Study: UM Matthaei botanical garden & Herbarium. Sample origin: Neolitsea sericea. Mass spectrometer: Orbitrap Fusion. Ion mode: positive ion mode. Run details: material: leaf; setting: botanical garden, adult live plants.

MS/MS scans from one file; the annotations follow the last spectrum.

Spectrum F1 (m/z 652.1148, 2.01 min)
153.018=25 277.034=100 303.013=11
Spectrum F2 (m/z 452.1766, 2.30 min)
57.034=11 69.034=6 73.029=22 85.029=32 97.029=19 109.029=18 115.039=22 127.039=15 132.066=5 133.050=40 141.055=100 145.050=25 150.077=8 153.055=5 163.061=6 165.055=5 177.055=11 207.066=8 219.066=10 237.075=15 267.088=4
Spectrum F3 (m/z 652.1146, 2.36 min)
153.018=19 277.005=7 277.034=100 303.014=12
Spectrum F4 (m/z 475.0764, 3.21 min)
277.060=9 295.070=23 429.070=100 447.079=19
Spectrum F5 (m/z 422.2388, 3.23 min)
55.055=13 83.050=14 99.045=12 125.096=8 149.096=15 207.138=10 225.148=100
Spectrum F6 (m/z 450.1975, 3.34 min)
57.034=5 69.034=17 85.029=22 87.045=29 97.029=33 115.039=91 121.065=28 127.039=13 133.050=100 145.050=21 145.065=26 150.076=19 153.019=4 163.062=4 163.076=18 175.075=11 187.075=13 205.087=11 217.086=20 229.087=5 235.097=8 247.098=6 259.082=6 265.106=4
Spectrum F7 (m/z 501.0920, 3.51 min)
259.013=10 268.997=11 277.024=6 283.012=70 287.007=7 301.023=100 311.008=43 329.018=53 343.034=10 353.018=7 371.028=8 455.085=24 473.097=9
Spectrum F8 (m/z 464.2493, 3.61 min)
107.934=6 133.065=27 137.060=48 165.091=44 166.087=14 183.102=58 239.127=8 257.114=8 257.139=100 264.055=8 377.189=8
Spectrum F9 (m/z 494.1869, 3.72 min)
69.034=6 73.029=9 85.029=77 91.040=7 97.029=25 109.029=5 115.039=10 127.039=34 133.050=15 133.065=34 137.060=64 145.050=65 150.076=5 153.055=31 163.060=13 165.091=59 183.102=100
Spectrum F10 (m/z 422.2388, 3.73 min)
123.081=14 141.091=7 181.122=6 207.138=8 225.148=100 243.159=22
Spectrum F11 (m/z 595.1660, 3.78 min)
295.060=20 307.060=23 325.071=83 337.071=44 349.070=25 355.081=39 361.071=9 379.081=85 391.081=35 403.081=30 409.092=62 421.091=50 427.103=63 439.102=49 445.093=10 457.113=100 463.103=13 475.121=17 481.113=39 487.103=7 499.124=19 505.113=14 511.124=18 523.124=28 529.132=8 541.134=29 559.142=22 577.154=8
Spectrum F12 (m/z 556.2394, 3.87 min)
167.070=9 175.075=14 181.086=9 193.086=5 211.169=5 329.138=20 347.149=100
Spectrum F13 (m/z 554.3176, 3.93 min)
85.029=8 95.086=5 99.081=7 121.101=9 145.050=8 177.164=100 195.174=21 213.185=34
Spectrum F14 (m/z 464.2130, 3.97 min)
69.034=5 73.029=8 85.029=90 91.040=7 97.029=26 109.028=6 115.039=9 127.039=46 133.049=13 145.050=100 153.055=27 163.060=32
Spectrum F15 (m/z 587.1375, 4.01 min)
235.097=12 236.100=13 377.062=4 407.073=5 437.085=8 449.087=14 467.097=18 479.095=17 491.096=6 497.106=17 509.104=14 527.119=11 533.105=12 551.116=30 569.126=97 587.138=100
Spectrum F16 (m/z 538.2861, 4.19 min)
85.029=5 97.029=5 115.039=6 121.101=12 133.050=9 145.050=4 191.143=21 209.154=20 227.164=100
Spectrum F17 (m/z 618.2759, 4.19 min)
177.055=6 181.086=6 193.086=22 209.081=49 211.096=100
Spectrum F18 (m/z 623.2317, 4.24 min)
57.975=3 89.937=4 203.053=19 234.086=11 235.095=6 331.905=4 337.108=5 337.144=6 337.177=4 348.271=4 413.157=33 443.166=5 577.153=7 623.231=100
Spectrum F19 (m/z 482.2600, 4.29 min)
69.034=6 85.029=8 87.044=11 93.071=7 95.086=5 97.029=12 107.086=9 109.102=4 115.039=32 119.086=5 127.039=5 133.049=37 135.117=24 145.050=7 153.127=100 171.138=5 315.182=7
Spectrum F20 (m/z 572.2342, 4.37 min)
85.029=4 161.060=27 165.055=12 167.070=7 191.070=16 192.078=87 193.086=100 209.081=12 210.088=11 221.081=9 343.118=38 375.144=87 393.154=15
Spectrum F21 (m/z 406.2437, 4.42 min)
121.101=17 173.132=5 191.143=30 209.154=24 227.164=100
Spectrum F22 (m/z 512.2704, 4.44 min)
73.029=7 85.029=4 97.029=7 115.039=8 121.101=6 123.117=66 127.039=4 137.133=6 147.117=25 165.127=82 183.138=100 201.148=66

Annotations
F1 (652.1148): Ion C27H26NO18+, likely [M+NH4]+ of C27H22O18; structure open. Likely class: Tannins. Confidence 0.99.
Possible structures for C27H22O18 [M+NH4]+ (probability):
  Strictinin, O=C(OC1OC2COC(=O)c3cc(O)c(O)c(O)c3-c3c(cc(O)c(O)c3O)C(=O)OC2C(O)C1O)c1cc(O)c(O)c(O)c1 (10%)
  sanguiin h4, O=C(OC1OC(CO)C(O)C2OC(=O)c3cc(O)c(O)c(O)c3-c3c(cc(O)c(O)c3O)C(=O)OC12)c1cc(O)c(O)c(O)c1 (5%)
  O=C(OC1C(O)OC2COC(=O)c3cc(O)c(O)c(O)c3-c3c(cc(O)c(O)c3O)C(=O)OC2C1O)c1cc(O)c(O)c(O)c1 (4%)
  Hippomannin A, O=CC(OC(=O)c1cc(O)c(O)c(O)c1)C(O)C1OC(=O)c2cc(O)c(O)c(O)c2-c2c(cc(O)c(O)c2O)C(=O)OCC1O (4%)
  not listed (77%)
F2 (452.1766): Ion C18H30NO12+, likely [M+NH4]+ of C18H26O12; structure open. Confidence 0.99.
Possible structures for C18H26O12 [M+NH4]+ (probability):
  COc1cc(OC2OC(COC3OCC(O)C(O)C3O)C(O)C(O)C2O)ccc1O (4%)
  Capparoside a, COc1cc(O)ccc1OC1OC(COC2OCC(O)C(O)C2O)C(O)C(O)C1O (4%)
  COc1cc(OC2OC(COC3OC(CO)C(O)C3O)C(O)C(O)C2O)ccc1O (4%)
  not listed (88%)
F3 (652.1146): Ion C27H26NO18+, likely [M+NH4]+ of C27H22O18; structure open. Likely class: Tannins. Confidence 0.98.
Possible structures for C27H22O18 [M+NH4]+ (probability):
  Strictinin, O=C(OC1OC2COC(=O)c3cc(O)c(O)c(O)c3-c3c(cc(O)c(O)c3O)C(=O)OC2C(O)C1O)c1cc(O)c(O)c(O)c1 (10%)
  sanguiin h4, O=C(OC1OC(CO)C(O)C2OC(=O)c3cc(O)c(O)c(O)c3-c3c(cc(O)c(O)c3O)C(=O)OC12)c1cc(O)c(O)c(O)c1 (5%)
  O=C(OC1C(O)OC2COC(=O)c3cc(O)c(O)c(O)c3-c3c(cc(O)c(O)c3O)C(=O)OC2C1O)c1cc(O)c(O)c(O)c1 (4%)
  Hippomannin A, O=CC(OC(=O)c1cc(O)c(O)c(O)c1)C(O)C1OC(=O)c2cc(O)c(O)c(O)c2-c2c(cc(O)c(O)c2O)C(=O)OCC1O (4%)
  not listed (77%)
F4 (475.0764): No annotation.
F5 (422.2388): Ion C19H36NO9+, likely [M+NH4]+ of C19H32O9; structure open.
F6 (450.1975): [M+NH4]+ of C19H28O11: osmanthuside H, OCC1(O)COC(OCC2OC(OCCc3ccc(O)cc3)C(O)C(O)C2O)C1O, or an isomer much like it. Likely class: Phenols.
F7 (501.0920): No confident match or formula.
F8 (464.2493): Assigned ions: 257.139 C13H21O5+, 183.102 C10H15O3+, 165.091 C10H13O2+, 137.060 C8H9O2+. Ion C21H38NO10+, likely [M+NH4]+ of C21H34O10; structure open. Confidence 0.79.
F9 (494.1869): Ion C20H32NO13+, likely [M+NH4]+ of C20H28O13; structure open.
Possible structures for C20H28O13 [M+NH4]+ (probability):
  COC(=O)c1ccc(OC2OC(CO)C(O)C(O)C2OC2OC(CO)C(O)C(O)C2O)cc1 (11%)
  COC(=O)c1ccc(OC2OC(CO)C(OC3OC(CO)C(O)C(O)C3O)C(O)C2O)cc1 (8%)
  COC(=O)c1ccccc1OC1OC(CO)C(O)C(O)C1OC1OC(CO)C(O)C(O)C1O (3%)
  COC(=O)c1ccccc1OC1OC(COC2OC(CO)C(O)C(O)C2O)C(O)C(O)C1O (in silico) (3%)
  not listed (75%)
F10 (422.2388): Ion C19H36NO9+, likely [M+NH4]+ of C19H32O9; structure open.
F11 (595.1660): Neutral formula C27H30O15 ([M+H]+); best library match Vicenin 2, SMILES O=c1cc(-c2ccc(O)cc2)oc2c(C3OC(CO)C(O)C(O)C3O)c(O)c(C3OC(CO)C(O)C(O)C3O)c(O)c12. Compound class: Phenylpropanoids and polyketides > Flavonoids.
F12 (556.2394): Assigned ions: 347.149 C19H23O6+, 329.138 C19H21O5+, 211.169 C13H23O2+, 181.086 C10H13O3+, 175.075 C11H11O2+, 167.070 C9H11O3+. Ion C26H38NO12+, likely [M+NH4]+ of C26H34O12; structure open. Likely class: 2-arylbenzofuran flavonoids. Confidence 0.94.
F13 (554.3176): Ion C25H48NO12+, likely [M+NH4]+ of C25H44O12; structure open.
F14 (464.2130): Assigned ions: 163.060 C6H11O5+, 153.055 C8H9O3+, 145.050 C6H9O4+, 127.039 C6H7O3+, 97.029 C5H5O2+, 85.029 C4H5O2+. Ion C20H34NO11+, likely [M+NH4]+ of C20H30O11; structure open. Likely class: Organooxygen compounds. Confidence 0.98.
Possible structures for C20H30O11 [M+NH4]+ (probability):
  OCC1OC(OCC2OC(OCCc3ccccc3)C(O)C(O)C2O)C(O)C(O)C1O (13%)
  Phenethyl sophoroside, OCC1OC(OC2C(OCCc3ccccc3)OC(CO)C(O)C2O)C(O)C(O)C1O (7%)
  not listed (80%)
F15 (587.1375): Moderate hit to Schaftoside, O=c1cc(-c2ccc(O)cc2)oc2c(C3OCC(O)C(O)C3O)c(O)c(C3OC(CO)C(O)C(O)C3O)c(O)c12; C26H28O14 as [M+Na]+. The formula is firmer than the structure. Ambiguous: Isoschaftoside (O=c1cc(-c2ccc(O)cc2)oc2c(C3OC(CO)C(O)C(O)C3O)c(O)c(C3OCC(O)C(O)C3O)c(O)c12) fits too. Compound class: Flavonoids.
F16 (538.2861): Ion C24H44NO12+, likely [M+NH4]+ of C24H40O12; structure open.
F17 (618.2759): Ion C28H44NO14+, likely [M+NH4]+ of C28H40O14; structure open. Likely class: Lignan glycosides. Confidence 1.00.
Possible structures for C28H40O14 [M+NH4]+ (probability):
  COc1cc(C(OC2OC(CO)C(O)C(O)C2O)C(CO)Oc2c(OC)cc(CCCO)cc2OC)cc(OC)c1O (in silico) (6%)
  COc1cc(CCCO)cc(OC)c1OC(CO)C(O)c1cc(OC)c(OC2OC(CO)C(O)C(O)C2O)c(OC)c1 (in silico) (4%)
  COc1cc(C(O)C(COC2OC(CO)C(O)C(O)C2O)Oc2c(OC)cc(CCCO)cc2OC)cc(OC)c1O (in silico) (3%)
  not listed (87%)
F18 (623.2317): Ion C28H40NaO14+, likely [M+Na]+ of C28H40O14; structure open.
Possible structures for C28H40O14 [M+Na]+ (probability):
  COc1cc(C(OC2OC(CO)C(O)C(O)C2O)C(CO)Oc2c(OC)cc(CCCO)cc2OC)cc(OC)c1O (in silico) (15%)
  not listed (85%)
F19 (482.2600): Ion C21H40NO11+, likely [M+NH4]+ of C21H36O11; structure open. Confidence 0.95.
Possible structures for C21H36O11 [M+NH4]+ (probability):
  C=CC1(C)CCC(C(C)(C)OC2OC(COC3OCC(O)(CO)C3O)C(O)C(O)C2O)O1 (13%)
  CC1(C)C2CCC(O)(COC3OC(COC4OCC(O)(CO)C4O)C(O)C(O)C3O)C1C2 (4%)
  CC1(C)OC2(C)CCC1CC2OC1OC(COC2OCC(O)(CO)C2O)C(O)C(O)C1O (4%)
  Linalool oxide D 3-[apiosyl-(1->6)-glucoside], C=CC1(C)CCC(OC2OC(COC3OCC(O)(CO)C3O)C(O)C(O)C2O)C(C)(C)O1 (4%)
  not listed (75%)
F20 (572.2342): Ion C26H38NO13+, likely [M+NH4]+ of C26H34O13; structure open.
F21 (406.2437): Ion C19H36NO8+, likely [M+NH4]+ of C19H32O8; structure open. Confidence 0.99.
F22 (512.2704): Main product ions: 183.138 C11H19O2+, 165.127 C11H17O+. Ion C22H42NO12+, likely [M+NH4]+ of C22H38O12; structure open. Likely class: Fatty Acyls. Confidence 0.99.
